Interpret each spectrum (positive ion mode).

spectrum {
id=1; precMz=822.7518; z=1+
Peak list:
549.4873 : 100 (C35H65O4+)
523.4711 : 74 (C33H63O4+)
577.5182 : 55 (C37H69O4+)
551.5038 : 20 (C35H67O4+)
95.0852 : 18 (C7H11+)
109.1012 : 16 (C8H13+)
265.2528 : 11 (C18H33O+)
123.1165 : 10 (C9H15+)
239.2369 : 8 (C16H31O+)
211.2046 : 7 (C14H27O+)
}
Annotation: [M+NH4]+ of TG 48:1, C51H96O6 (rule-based lipid annotation). Only the total of carbons and double bonds is known. Retention time: 27.5 min.

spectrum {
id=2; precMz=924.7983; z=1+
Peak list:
603.5339 : 100 (C39H71O4+)
203.1793 : 34 (C15H23+)
339.2889 : 33 (C21H39O3+)
95.0851 : 32 (C7H11+)
625.5189 : 32 (C41H69O4+)
119.0852 : 28 (C9H11+)
121.1010 : 25 (C9H13+)
133.1009 : 25 (C10H13+)
91.0539 : 22 (C7H7+)
109.1006 : 21 (C8H13+)
}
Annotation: Level 3: TG 56:6 | C59H102O6 | [M+NH4]+. Sum composition; the individual chains are not resolved. Retention time: 27.5 min.

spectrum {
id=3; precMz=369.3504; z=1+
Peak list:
369.3514 : 100 (C27H45+ precursor)
161.1324 : 15 (C12H17+)
147.1168 : 15 (C11H15+)
135.1168 : 12 (C10H15+)
175.1480 : 7 (C13H19+)
243.2105 : 7 (C18H27+)
149.1324 : 6 (C11H17+)
109.1010 : 6 (C8H13+)
259.2419 : 6 (C19H31+)
215.1793 : 6 (C16H23+)
}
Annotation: Ion formula C27H45+; adduct and structure open. Class: Steroids and steroid derivatives. (p = 1.00). Retention time: 27.8 min.

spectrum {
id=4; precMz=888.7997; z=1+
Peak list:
589.5188 : 100 (C38H69O4+)
591.5335 : 66 (C38H71O4+)
601.5176 : 66 (C39H69O4+)
603.5317 : 28 (C39H71O4+)
95.0850 : 28 (C7H11+)
109.1010 : 19 (C8H13+)
265.2530 : 18 (C18H33O+)
123.1166 : 12 (C9H15+)
121.1016 : 11 (C9H13+)
135.1170 : 11 (C10H15+)
}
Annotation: [M+NH4]+ of TG 53:3, C56H102O6 (rule-based lipid annotation). Retention time: 27.8 min.

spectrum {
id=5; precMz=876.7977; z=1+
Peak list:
577.5183 : 100 (C37H69O4+)
603.5346 : 47 (C39H71O4+)
265.2525 : 15 (C18H33O+)
95.0852 : 9 (C7H11+)
239.2355 : 9
109.1010 : 7 (C8H13+)
850.3936 : 5
315.8528 : 5
578.6685 : 5
203.7600 : 5
}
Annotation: Lipid: TG 52:2 (C55H102O6, [M+NH4]+). Retention time: 27.9 min.

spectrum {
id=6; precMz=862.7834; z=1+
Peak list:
563.5031 : 100 (C36H67O4+)
589.5186 : 81 (C38H69O4+)
577.5181 : 56 (C37H69O4+)
565.5179 : 42 (C36H69O4+)
575.5029 : 40 (C37H67O4+)
95.0852 : 27 (C7H11+)
603.5342 : 25 (C39H71O4+)
109.1010 : 19 (C8H13+)
265.2523 : 17 (C18H33O+)
591.5344 : 14 (C38H71O4+)
}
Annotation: triacylglycerol; TG 51:2; C54H100O6; [M+NH4]+. Sum composition; the individual chains are not resolved. Retention time: 27.9 min.

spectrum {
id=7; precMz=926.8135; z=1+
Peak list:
605.5508 : 100 (C39H73O4+)
203.1793 : 42 (C15H23+)
339.2890 : 39 (C21H39O3+)
341.3050 : 30 (C21H41O3+)
133.1012 : 25 (C10H13+)
119.0855 : 24 (C9H11+)
95.0851 : 23 (C7H11+)
627.5344 : 22 (C41H71O4+)
91.0537 : 22 (C7H7+)
269.2268 : 21 (C20H29+)
}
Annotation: [M+NH4]+ of TG 56:5, C59H104O6 (rule-based lipid annotation). Retention time: 27.9 min.

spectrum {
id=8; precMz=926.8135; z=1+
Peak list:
605.5525 : 100 (C42H71NO+•)
909.7503 : 45
625.5129 : 23
627.5410 : 22
287.2274 : 9
603.5965 : 8
269.2263 : 4
891.7972 : 3
341.3230 : 3
339.2956 : 3
}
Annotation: Ion formula C59H108NO6+; adduct and structure open. (p = 0.98). Retention time: 27.9 min.

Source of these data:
Species: Homo sapiens
Preparation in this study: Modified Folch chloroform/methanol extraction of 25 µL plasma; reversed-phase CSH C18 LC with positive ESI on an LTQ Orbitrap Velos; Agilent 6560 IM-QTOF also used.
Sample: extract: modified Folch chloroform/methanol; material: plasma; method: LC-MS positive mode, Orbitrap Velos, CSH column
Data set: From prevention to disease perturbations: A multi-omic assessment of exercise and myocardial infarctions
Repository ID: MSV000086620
